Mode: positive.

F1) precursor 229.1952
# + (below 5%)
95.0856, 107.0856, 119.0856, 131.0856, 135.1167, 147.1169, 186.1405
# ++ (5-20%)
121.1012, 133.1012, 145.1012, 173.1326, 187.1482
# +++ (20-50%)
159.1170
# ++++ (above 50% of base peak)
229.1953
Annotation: Main product ions: 187.1482 C14H19+, 173.1326 C13H17+. Ion formula C17H25+; adduct and structure open. Retention time: 508 s.

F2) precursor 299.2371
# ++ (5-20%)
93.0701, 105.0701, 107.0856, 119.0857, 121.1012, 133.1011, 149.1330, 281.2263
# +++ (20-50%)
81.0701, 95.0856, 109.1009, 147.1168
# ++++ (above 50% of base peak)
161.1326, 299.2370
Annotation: Ion formula C21H31O+; adduct and structure open. Retention time: 510 s.

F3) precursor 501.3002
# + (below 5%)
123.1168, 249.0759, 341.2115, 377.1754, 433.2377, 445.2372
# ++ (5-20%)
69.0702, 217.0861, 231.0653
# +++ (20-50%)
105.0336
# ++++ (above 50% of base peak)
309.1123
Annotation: Main product ions: 309.1123 C19H17O4+, 105.0336 C7H5O+. Ion formula C33H41O4+; adduct and structure open. Retention time: 510 s.

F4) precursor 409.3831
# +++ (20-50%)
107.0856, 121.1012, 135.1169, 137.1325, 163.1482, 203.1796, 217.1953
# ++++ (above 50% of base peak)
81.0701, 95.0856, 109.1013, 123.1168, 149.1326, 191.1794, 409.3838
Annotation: Assigned ions: 191.1794 C14H23+, 109.1013 C8H13+, 95.0856 C7H11+. Ion formula C30H49+; adduct and structure open. Retention time: 511 s.

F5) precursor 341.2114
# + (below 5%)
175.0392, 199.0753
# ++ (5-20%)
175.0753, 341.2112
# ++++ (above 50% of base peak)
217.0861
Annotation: Fragments: 217.0861 C13H13O3+, 175.0753 C11H11O2+. Ion formula C22H29O3+; adduct and structure open. Retention time: 511 s.

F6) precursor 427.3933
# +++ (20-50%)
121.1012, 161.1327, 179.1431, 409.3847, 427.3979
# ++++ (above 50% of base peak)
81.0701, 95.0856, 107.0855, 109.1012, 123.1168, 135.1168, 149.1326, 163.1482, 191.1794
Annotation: Fragment formulas: 191.1794 C14H23+, 149.1326 C11H17+, 109.1012 C8H13+, 95.0856 C7H11+. C30H51O+; most likely C30H50O as [M+H]+. No structure assigned. Likely class: Prenol lipids. Retention time: 511 s.
Candidates for C30H50O [M+H]+, with the chance of each: Friedelin, CC1C(=O)CCC2C1(C)CCC1C2(C)CCC2(C)C3CC(C)(C)CCC3(C)CCC12C, p=0.48 | Germanicol, CC1(C)C=C2C3CCC4C5(C)CCC(O)C(C)(C)C5CCC4(C)C3(C)CCC2(C)CC1, p=0.08 | CC1C(=O)CCC2C1(C)CCC1(C)C3(C)CCC4(C)CCC(C)(C)CC4C3CCC21C, p=0.05 | CC1CC(C)(C)CC2C1CCC1(C)C3CCC4(C)C(C)C(=O)CCC4C3(C)CCC21C, p=0.03 | other, p=0.36

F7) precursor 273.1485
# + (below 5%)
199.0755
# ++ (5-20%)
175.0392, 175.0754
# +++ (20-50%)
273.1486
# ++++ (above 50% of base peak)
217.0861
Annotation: Main product ions: 217.0861 C13H13O3+, 175.0754 C11H11O2+, 175.0392 C10H7O3+. Ion formula C17H21O3+; adduct and structure open. Retention time: 512 s.
Candidates for C17H20O3 [M+H]+, with the chance of each: CCCc1cc(=O)oc2cc3c(cc12)CCC(C)(C)O3, p=0.10 | CC(C)=CCc1cc(C(=O)O)cc2c1OC(C)(C)C=C2, p=0.04 | other, p=0.86

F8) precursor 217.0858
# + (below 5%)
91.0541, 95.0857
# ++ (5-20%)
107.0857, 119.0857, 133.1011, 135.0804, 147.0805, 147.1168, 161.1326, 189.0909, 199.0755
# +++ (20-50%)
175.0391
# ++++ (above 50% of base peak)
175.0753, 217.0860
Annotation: Fragment formulas: 175.0753 C11H11O2+, 175.0391 C10H7O3+. Ion formula C13H13O3+; adduct and structure open. Retention time: 513 s.

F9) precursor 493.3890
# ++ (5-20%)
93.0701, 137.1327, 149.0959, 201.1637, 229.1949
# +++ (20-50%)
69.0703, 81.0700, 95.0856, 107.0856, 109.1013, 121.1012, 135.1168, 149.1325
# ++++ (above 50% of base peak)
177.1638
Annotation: Fragment formulas: 177.1638 C13H21+, 149.1325 C11H17+, 107.0856 C8H11+, 95.0856 C7H11+. C30H53O5+; most likely C30H52O5 as [M+H]+. No structure assigned. Retention time: 520 s.

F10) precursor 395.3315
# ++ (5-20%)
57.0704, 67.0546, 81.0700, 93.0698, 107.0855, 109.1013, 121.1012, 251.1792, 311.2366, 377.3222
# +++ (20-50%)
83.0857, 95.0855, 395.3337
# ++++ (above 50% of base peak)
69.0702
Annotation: Fragment formulas: 251.1792 C19H23+, 95.0855 C7H11+, 83.0857 C6H11+, 81.0700 C6H9+, 69.0702 C5H9+, 57.0704 C4H9+. C28H43O+; most likely C28H42O as [M+H]+. No structure assigned. Likely class: Steroids and steroid derivatives. Retention time: 524 s.
Candidates, with the chance of each: CC(C)C(C)C=CC(C)C1CC=C2C3=C(CCC21C)C1(C)CCC(O)CC1=CC3 as [M+H]+, p=0.18 | Cerevisterol, CC(C)C(C)C=CC(C)C1CCC2C3=CC(O)C4(O)CC(O)CCC4(C)C3CCC21C as [M+H-2H2O]+, p=0.14 | other, p=0.68

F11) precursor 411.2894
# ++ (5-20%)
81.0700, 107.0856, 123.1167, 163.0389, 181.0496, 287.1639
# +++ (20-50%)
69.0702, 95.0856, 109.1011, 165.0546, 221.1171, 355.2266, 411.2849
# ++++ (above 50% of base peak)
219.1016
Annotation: Assigned ions: 355.2266 C23H31O3+, 221.1171 C13H17O3+, 219.1016 C13H15O3+, 165.0546 C9H9O3+. Ion formula C27H39O3+; adduct and structure open. Retention time: 525 s.

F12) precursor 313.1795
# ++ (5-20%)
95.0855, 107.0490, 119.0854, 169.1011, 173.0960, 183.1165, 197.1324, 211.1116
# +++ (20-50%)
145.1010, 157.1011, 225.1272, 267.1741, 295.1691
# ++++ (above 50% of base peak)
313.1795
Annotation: Fragments: 295.1691 C20H23O2+, 267.1741 C19H23O+, 157.1011 C12H13+. Level 3: related to the [M+H-H2O]+ ion of 7-hydroxy-1,4a-dimethyl-9-oxo-7-propan-2-yl-2,3,4,4b,5,6,10,10a-octahydrophenanthrene-1-carboxylic acid, CC(C)C1(O)C=C2C(=O)CC3C(C)(C(=O)O)CCCC3(C)C2CC1, with -H4 (-4.0313 Da). 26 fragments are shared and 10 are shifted. That gives C20H25O3+. The link is tentative. Retention time: 531 s.

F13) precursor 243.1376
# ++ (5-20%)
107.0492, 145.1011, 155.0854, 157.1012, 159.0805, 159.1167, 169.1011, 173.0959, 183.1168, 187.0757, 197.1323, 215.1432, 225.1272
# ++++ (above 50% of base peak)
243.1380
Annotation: Assigned ions: 225.1272 C16H17O+, 215.1432 C15H19O+, 197.1323 C15H17+, 183.1168 C14H15+, 173.0959 C12H13O+, 159.0805 C11H11O+. Ion formula C16H19O2+; adduct and structure open. Retention time: 532 s.

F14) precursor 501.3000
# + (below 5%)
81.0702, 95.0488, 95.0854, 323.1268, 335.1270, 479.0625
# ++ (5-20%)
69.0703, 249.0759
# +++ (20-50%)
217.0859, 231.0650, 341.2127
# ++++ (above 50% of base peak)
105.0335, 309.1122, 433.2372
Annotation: Fragment formulas: 309.1122 C19H17O4+, 105.0335 C7H5O+. Ion formula C33H41O4+; adduct and structure open. Retention time: 535 s.

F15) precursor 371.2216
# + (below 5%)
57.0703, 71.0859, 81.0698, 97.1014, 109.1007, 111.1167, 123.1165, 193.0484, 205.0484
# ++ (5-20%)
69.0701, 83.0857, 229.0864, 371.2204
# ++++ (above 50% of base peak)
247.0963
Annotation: Fragments: 247.0963 C14H15O4+, 69.0701 C5H9+. Ion formula probably C23H31O4+. Retention time: 539 s.

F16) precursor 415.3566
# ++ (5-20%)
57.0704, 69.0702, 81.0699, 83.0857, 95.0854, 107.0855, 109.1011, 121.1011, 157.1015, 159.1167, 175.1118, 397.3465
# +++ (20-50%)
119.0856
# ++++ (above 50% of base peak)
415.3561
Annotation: Main product ions: 397.3465 C28H45O+, 175.1118 C12H15O+, 119.0856 C9H11+, 81.0699 C6H9+. Ion formula C28H47O2+; adduct and structure open. Likely class: Steroids and steroid derivatives. Retention time: 545 s.

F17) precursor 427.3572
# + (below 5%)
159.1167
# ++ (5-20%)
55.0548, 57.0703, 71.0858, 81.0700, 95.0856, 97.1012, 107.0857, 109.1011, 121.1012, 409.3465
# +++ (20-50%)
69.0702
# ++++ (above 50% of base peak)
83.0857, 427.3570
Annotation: Fragment formulas: 83.0857 C6H11+, 81.0700 C6H9+, 69.0702 C5H9+, 55.0548 C4H7+. C29H47O2+; most likely C29H46O2 as [M+H]+. No structure assigned. Likely class: Steroids and steroid derivatives. Retention time: 551 s.
Candidates for C29H46O2 [M+H]+, with the chance of each: 6-Hydroxystigmasta-4,22-dien-3-one, CCC(C=CC(C)C1CCC2C3CC(O)C4=CC(=O)CCC4(C)C3CCC12C)C(C)C, p=0.10 | 7-Oxostigmasterol, CCC(C=CC(C)C1CCC2C3C(=O)C=C4CC(O)CCC4(C)C3CCC12C)C(C)C, p=0.10 | CCC(C=CC(C)C1CCC2C3CC(=O)C4CC5OC5CC4(C)C3CCC12C)C(C)C, p=0.07 | CCC(C=CC(C)C1CCC2C3CC=C4CC(O)CC(=O)C4(C)C3CCC12C)C(C)C, p=0.04 | other, p=0.69

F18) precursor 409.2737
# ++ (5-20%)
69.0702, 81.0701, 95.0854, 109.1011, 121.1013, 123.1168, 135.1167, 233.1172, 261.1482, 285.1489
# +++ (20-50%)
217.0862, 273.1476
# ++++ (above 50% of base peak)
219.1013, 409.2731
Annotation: Main product ions: 273.1476 C17H21O3+, 219.1013 C13H15O3+, 217.0862 C13H13O3+, 95.0854 C7H11+. Ion formula C27H37O3+; adduct and structure open. Likely class: Prenol lipids. Retention time: 553 s.

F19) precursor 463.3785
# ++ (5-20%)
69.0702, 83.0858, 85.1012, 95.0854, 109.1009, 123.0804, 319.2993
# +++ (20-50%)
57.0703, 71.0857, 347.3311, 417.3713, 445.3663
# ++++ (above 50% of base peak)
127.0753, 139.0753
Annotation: Fragments: 139.0753 C8H11O2+, 127.0753 C7H11O2+. Ion formula C29H51O4+; adduct and structure open. Retention time: 556 s.

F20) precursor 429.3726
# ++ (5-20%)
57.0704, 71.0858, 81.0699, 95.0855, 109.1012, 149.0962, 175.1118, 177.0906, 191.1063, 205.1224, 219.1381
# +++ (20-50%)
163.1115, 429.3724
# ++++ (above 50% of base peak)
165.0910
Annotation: Assigned ions: 205.1224 C13H17O2+, 177.0906 C11H13O2+, 165.0910 C10H13O2+, 163.1115 C11H15O+. Ion formula C29H49O2+; adduct and structure open. Likely class: Prenol lipids. Retention time: 583 s.

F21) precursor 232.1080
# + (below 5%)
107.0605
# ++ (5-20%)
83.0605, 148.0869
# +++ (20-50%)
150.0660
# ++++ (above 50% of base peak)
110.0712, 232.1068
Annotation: Main product ions: 150.0660 C7H8N3O+, 148.0869 C8H10N3+, 110.0712 C5H8N3+, 83.0605 C4H7N2+. Ion formula C12H14N3O2+; adduct and structure open. Retention time: 608 s.

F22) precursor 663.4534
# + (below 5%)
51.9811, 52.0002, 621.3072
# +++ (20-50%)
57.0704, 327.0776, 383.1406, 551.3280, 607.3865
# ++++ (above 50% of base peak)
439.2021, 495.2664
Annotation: Unknown. Retention time: 635 s.

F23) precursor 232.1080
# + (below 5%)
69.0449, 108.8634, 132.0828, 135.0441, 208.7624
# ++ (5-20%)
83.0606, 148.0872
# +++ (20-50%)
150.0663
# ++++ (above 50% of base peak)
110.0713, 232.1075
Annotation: Peaks explained: 150.0663 C7H8N3O+, 148.0872 C8H10N3+, 110.0713 C5H8N3+, 83.0606 C4H7N2+. Ion formula C12H14N3O2+; adduct and structure open. Retention time: 654 s.

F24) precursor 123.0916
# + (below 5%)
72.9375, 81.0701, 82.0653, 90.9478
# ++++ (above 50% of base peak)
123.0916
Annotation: Peaks explained: 82.0653 C5H8N+, 81.0701 C6H9+. Ion formula C7H11N2+; adduct and structure open. Retention time: 707 s.

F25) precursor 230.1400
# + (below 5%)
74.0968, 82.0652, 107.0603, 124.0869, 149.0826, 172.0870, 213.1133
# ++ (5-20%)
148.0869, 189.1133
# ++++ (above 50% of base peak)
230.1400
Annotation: Fragments: 189.1133 C10H13N4+, 172.0870 C10H10N3+, 148.0869 C8H10N3+, 124.0869 C6H10N3+, 107.0603 C6H7N2+, 82.0652 C5H8N+. Ion formula C12H16N5+; adduct and structure open. Likely class: Diazines. Retention time: 708 s.

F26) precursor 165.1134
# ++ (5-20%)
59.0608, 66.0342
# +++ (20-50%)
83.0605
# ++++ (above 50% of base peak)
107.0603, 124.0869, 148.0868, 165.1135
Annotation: Assigned ions: 148.0868 C8H10N3+, 107.0603 C6H7N2+. Ion formula C8H13N4+; adduct and structure open. Retention time: 709 s.

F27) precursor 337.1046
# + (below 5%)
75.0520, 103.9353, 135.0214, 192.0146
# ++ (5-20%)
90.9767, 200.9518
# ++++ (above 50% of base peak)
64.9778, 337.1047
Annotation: No confident match or formula. Retention time: 716 s.

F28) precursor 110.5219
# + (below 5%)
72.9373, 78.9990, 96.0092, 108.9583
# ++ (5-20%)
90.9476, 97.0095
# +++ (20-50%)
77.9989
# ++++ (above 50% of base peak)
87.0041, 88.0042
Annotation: No confident match or formula. Retention time: 718 s.

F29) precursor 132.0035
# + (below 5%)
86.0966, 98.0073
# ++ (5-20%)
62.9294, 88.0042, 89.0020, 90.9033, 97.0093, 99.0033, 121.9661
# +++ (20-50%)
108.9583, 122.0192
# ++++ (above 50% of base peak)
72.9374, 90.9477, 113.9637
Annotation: Not annotated. Retention time: 728 s.

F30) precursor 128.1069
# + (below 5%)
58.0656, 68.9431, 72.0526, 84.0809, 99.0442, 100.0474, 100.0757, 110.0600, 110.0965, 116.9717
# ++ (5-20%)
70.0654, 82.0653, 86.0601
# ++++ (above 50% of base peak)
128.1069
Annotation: Main product ions: 86.0601 C4H8NO+, 82.0653 C5H8N+, 70.0654 C4H8N+. Ion formula C7H14NO+; adduct and structure open. Retention time: 739 s.

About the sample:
Source given for the study: environmental samples
Instrument: Q Exactive
Sample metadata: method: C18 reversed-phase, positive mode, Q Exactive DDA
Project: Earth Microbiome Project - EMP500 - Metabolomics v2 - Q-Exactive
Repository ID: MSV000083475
